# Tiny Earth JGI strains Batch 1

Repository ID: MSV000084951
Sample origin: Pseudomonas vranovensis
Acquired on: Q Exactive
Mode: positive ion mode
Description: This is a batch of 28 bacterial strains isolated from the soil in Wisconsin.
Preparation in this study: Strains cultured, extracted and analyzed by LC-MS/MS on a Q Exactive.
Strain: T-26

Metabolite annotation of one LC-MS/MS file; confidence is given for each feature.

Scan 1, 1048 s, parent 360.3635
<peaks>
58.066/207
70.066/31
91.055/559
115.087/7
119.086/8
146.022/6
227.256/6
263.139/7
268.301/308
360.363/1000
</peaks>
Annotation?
[M]+ of C25H46N: Cetalkonium, CCCCCCCCCCCCCCCC[N+](C)(C)Cc1ccccc1, or an isomer much like it. Likely class: Benzene and substituted derivatives.
Candidates for C25H46N [M]+, with the chance of each: Cetalkonium, CCCCCCCCCCCCCCCC[N+](C)(C)Cc1ccccc1: 0.97; other: 0.03
Assigned peaks: m/z 58.066 C3H8N+; m/z 70.066 C4H8N+; m/z 91.055 C7H7+; m/z 268.301 C18H38N+ loss of C7H8; m/z 360.363 C25H46N+ precursor

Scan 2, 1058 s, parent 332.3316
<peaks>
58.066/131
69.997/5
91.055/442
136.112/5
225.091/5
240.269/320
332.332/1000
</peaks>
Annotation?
[M]+ of C23H42N: Benzyl-dimethyl-tetradecylammonium, CCCCCCCCCCCCCC[N+](C)(C)Cc1ccccc1, or an isomer much like it. Likely class: Benzene and substituted derivatives.
Candidates for C23H42N [M]+, with the chance of each: Benzyl-dimethyl-tetradecylammonium, CCCCCCCCCCCCCC[N+](C)(C)Cc1ccccc1: 0.97; other: 0.03
Assigned peaks: m/z 58.066 C3H8N+; m/z 91.055 C7H7+; m/z 240.269 C16H34N+ loss of C7H8; m/z 332.332 C23H42N+ precursor

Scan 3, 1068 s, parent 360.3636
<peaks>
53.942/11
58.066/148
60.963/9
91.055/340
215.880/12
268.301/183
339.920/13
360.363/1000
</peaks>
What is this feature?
[M]+ of C25H46N: Cetalkonium, CCCCCCCCCCCCCCCC[N+](C)(C)Cc1ccccc1, or an isomer much like it. Likely class: Benzene and substituted derivatives.
Candidates for C25H46N [M]+, with the chance of each: Cetalkonium, CCCCCCCCCCCCCCCC[N+](C)(C)Cc1ccccc1: 0.97; other: 0.03
Assigned peaks: m/z 58.066 C3H8N+; m/z 91.055 C7H7+; m/z 268.301 C18H38N+ loss of C7H8; m/z 360.363 C25H46N+ precursor

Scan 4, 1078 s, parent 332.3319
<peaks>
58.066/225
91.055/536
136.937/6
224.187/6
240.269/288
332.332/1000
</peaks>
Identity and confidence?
[M]+ of C23H42N: Benzyl-dimethyl-tetradecylammonium, CCCCCCCCCCCCCC[N+](C)(C)Cc1ccccc1, or an isomer much like it. Likely class: Benzene and substituted derivatives.
Candidates for C23H42N [M]+, with the chance of each: Benzyl-dimethyl-tetradecylammonium, CCCCCCCCCCCCCC[N+](C)(C)Cc1ccccc1: 0.97; other: 0.03
Assigned peaks: m/z 58.066 C3H8N+; m/z 91.055 C7H7+; m/z 240.269 C16H34N+ loss of C7H8; m/z 332.332 C23H42N+ precursor

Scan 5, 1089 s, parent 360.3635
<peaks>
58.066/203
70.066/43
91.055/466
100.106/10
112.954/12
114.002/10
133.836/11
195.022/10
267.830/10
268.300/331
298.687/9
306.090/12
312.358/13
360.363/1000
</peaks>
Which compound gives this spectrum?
[M]+ of C25H46N: Cetalkonium, CCCCCCCCCCCCCCCC[N+](C)(C)Cc1ccccc1, or an isomer much like it. Likely class: Benzene and substituted derivatives.
Candidates for C25H46N [M]+, with the chance of each: Cetalkonium, CCCCCCCCCCCCCCCC[N+](C)(C)Cc1ccccc1: 0.96; other: 0.04
Assigned peaks: m/z 58.066 C3H8N+; m/z 70.066 C4H8N+; m/z 91.055 C7H7+; m/z 268.300 C18H38N+ loss of C7H8; m/z 360.363 C25H46N+ precursor

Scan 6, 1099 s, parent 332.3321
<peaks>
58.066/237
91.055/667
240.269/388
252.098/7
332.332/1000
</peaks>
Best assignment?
[M]+ of C23H42N: Benzyl-dimethyl-tetradecylammonium, CCCCCCCCCCCCCC[N+](C)(C)Cc1ccccc1, or an isomer much like it. Likely class: Benzene and substituted derivatives.
Candidates for C23H42N [M]+, with the chance of each: Benzyl-dimethyl-tetradecylammonium, CCCCCCCCCCCCCC[N+](C)(C)Cc1ccccc1: 0.97; other: 0.03
Assigned peaks: m/z 58.066 C3H8N+; m/z 91.055 C7H7+; m/z 240.269 C16H34N+ loss of C7H8; m/z 332.332 C23H42N+ precursor

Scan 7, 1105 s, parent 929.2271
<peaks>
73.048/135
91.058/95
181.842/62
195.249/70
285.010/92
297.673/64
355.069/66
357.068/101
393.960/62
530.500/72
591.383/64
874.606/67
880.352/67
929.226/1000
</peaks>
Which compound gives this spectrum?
Not annotated.

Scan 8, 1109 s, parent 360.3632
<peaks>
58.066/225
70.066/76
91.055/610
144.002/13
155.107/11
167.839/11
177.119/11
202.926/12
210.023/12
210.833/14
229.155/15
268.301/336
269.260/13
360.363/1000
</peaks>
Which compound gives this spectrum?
[M]+ of C25H46N: Cetalkonium, CCCCCCCCCCCCCCCC[N+](C)(C)Cc1ccccc1, or an isomer much like it. Likely class: Benzene and substituted derivatives.
Candidates for C25H46N [M]+, with the chance of each: Cetalkonium, CCCCCCCCCCCCCCCC[N+](C)(C)Cc1ccccc1: 0.96; other: 0.04
Assigned peaks: m/z 58.066 C3H8N+; m/z 70.066 C4H8N+; m/z 91.055 C7H7+; m/z 268.301 C18H38N+ loss of C7H8; m/z 360.363 C25H46N+ precursor

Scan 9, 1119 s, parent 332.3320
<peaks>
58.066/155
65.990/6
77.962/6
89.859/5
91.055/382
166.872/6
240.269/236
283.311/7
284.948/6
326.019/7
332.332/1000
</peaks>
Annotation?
[M]+ of C23H42N: Benzyl-dimethyl-tetradecylammonium, CCCCCCCCCCCCCC[N+](C)(C)Cc1ccccc1, or an isomer much like it. Likely class: Benzene and substituted derivatives.
Candidates for C23H42N [M]+, with the chance of each: Benzyl-dimethyl-tetradecylammonium, CCCCCCCCCCCCCC[N+](C)(C)Cc1ccccc1: 0.96; other: 0.04
Assigned peaks: m/z 58.066 C3H8N+; m/z 91.055 C7H7+; m/z 240.269 C16H34N+ loss of C7H8; m/z 332.332 C23H42N+ precursor

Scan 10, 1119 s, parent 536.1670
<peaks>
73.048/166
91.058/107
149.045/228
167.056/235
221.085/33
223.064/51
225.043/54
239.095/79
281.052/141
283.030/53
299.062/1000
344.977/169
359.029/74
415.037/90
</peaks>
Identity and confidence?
No confident match or formula.

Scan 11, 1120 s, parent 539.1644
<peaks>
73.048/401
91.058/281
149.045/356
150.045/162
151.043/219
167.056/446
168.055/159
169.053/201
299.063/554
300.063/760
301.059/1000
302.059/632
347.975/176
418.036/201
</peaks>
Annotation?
Not annotated.

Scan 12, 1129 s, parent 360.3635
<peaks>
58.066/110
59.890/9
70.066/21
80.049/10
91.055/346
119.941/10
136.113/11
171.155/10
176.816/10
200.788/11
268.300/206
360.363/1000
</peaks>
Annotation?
[M]+ of C25H46N: Cetalkonium, CCCCCCCCCCCCCCCC[N+](C)(C)Cc1ccccc1, or an isomer much like it. Likely class: Benzene and substituted derivatives.
Candidates for C25H46N [M]+, with the chance of each: Cetalkonium, CCCCCCCCCCCCCCCC[N+](C)(C)Cc1ccccc1: 0.96; other: 0.04
Assigned peaks: m/z 58.066 C3H8N+; m/z 70.066 C4H8N+; m/z 91.055 C7H7+; m/z 268.300 C18H38N+ loss of C7H8; m/z 360.363 C25H46N+ precursor

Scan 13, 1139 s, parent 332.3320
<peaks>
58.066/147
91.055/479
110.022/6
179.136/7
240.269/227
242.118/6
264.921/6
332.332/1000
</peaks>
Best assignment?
[M]+ of C23H42N: Benzyl-dimethyl-tetradecylammonium, CCCCCCCCCCCCCC[N+](C)(C)Cc1ccccc1, or an isomer much like it. Likely class: Benzene and substituted derivatives.
Candidates for C23H42N [M]+, with the chance of each: Benzyl-dimethyl-tetradecylammonium, CCCCCCCCCCCCCC[N+](C)(C)Cc1ccccc1: 0.97; other: 0.03
Assigned peaks: m/z 58.066 C3H8N+; m/z 91.055 C7H7+; m/z 240.269 C16H34N+ loss of C7H8; m/z 332.332 C23H42N+ precursor

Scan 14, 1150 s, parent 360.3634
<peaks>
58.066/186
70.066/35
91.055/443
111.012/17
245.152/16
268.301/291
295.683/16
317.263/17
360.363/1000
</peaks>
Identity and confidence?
[M]+ of C25H46N: Cetalkonium, CCCCCCCCCCCCCCCC[N+](C)(C)Cc1ccccc1, or an isomer much like it. Likely class: Benzene and substituted derivatives.
Candidates for C25H46N [M]+, with the chance of each: Cetalkonium, CCCCCCCCCCCCCCCC[N+](C)(C)Cc1ccccc1: 0.97; other: 0.03
Assigned peaks: m/z 58.066 C3H8N+; m/z 70.066 C4H8N+; m/z 91.055 C7H7+; m/z 268.301 C18H38N+ loss of C7H8; m/z 360.363 C25H46N+ precursor

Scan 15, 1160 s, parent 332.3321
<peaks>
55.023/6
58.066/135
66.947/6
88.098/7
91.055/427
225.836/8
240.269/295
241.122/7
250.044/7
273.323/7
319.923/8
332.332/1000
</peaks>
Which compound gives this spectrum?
[M]+ of C23H42N: Benzyl-dimethyl-tetradecylammonium, CCCCCCCCCCCCCC[N+](C)(C)Cc1ccccc1, or an isomer much like it. Likely class: Benzene and substituted derivatives.
Candidates for C23H42N [M]+, with the chance of each: Benzyl-dimethyl-tetradecylammonium, CCCCCCCCCCCCCC[N+](C)(C)Cc1ccccc1: 0.96; other: 0.04
Assigned peaks: m/z 58.066 C3H8N+; m/z 91.055 C7H7+; m/z 240.269 C16H34N+ loss of C7H8; m/z 332.332 C23H42N+ precursor

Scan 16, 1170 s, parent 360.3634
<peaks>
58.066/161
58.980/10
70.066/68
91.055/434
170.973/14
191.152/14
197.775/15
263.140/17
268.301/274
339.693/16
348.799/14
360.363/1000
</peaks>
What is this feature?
[M]+ of C25H46N: Cetalkonium, CCCCCCCCCCCCCCCC[N+](C)(C)Cc1ccccc1, or an isomer much like it. Likely class: Benzene and substituted derivatives.
Candidates for C25H46N [M]+, with the chance of each: Cetalkonium, CCCCCCCCCCCCCCCC[N+](C)(C)Cc1ccccc1: 0.96; other: 0.04
Assigned peaks: m/z 58.066 C3H8N+; m/z 70.066 C4H8N+; m/z 91.055 C7H7+; m/z 268.301 C18H38N+ loss of C7H8; m/z 360.363 C25H46N+ precursor

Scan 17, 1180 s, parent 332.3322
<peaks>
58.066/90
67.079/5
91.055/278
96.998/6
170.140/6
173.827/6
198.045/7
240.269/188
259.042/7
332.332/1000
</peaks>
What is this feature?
[M]+ of C23H42N: Benzyl-dimethyl-tetradecylammonium, CCCCCCCCCCCCCC[N+](C)(C)Cc1ccccc1, or an isomer much like it. Likely class: Benzene and substituted derivatives.
Candidates for C23H42N [M]+, with the chance of each: Benzyl-dimethyl-tetradecylammonium, CCCCCCCCCCCCCC[N+](C)(C)Cc1ccccc1: 0.96; other: 0.04
Assigned peaks: m/z 58.066 C3H8N+; m/z 91.055 C7H7+; m/z 240.269 C16H34N+ loss of C7H8; m/z 332.332 C23H42N+ precursor

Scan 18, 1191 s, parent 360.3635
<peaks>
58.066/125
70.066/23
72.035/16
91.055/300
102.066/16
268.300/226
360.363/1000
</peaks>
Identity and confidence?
[M]+ of C25H46N: Cetalkonium, CCCCCCCCCCCCCCCC[N+](C)(C)Cc1ccccc1, or an isomer much like it. Likely class: Benzene and substituted derivatives.
Candidates for C25H46N [M]+, with the chance of each: Cetalkonium, CCCCCCCCCCCCCCCC[N+](C)(C)Cc1ccccc1: 0.97; other: 0.03
Assigned peaks: m/z 58.066 C3H8N+; m/z 70.066 C4H8N+; m/z 91.055 C7H7+; m/z 268.300 C18H38N+ loss of C7H8; m/z 360.363 C25H46N+ precursor

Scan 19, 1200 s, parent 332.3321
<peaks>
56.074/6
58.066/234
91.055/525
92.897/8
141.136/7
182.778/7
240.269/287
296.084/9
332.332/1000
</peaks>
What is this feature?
[M]+ of C23H42N: Benzyl-dimethyl-tetradecylammonium, CCCCCCCCCCCCCC[N+](C)(C)Cc1ccccc1, or an isomer much like it. Likely class: Benzene and substituted derivatives.
Candidates for C23H42N [M]+, with the chance of each: Benzyl-dimethyl-tetradecylammonium, CCCCCCCCCCCCCC[N+](C)(C)Cc1ccccc1: 0.97; other: 0.03
Assigned peaks: m/z 58.066 C3H8N+; m/z 91.055 C7H7+; m/z 240.269 C16H34N+ loss of C7H8; m/z 332.332 C23H42N+ precursor

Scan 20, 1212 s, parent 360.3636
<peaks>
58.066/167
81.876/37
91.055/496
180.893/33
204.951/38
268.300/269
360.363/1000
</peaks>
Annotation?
[M]+ of C25H46N: Cetalkonium, CCCCCCCCCCCCCCCC[N+](C)(C)Cc1ccccc1, or an isomer much like it. Likely class: Benzene and substituted derivatives.
Candidates for C25H46N [M]+, with the chance of each: Cetalkonium, CCCCCCCCCCCCCCCC[N+](C)(C)Cc1ccccc1: 0.97; other: 0.03
Assigned peaks: m/z 58.066 C3H8N+; m/z 91.055 C7H7+; m/z 268.300 C18H38N+ loss of C7H8; m/z 360.363 C25H46N+ precursor
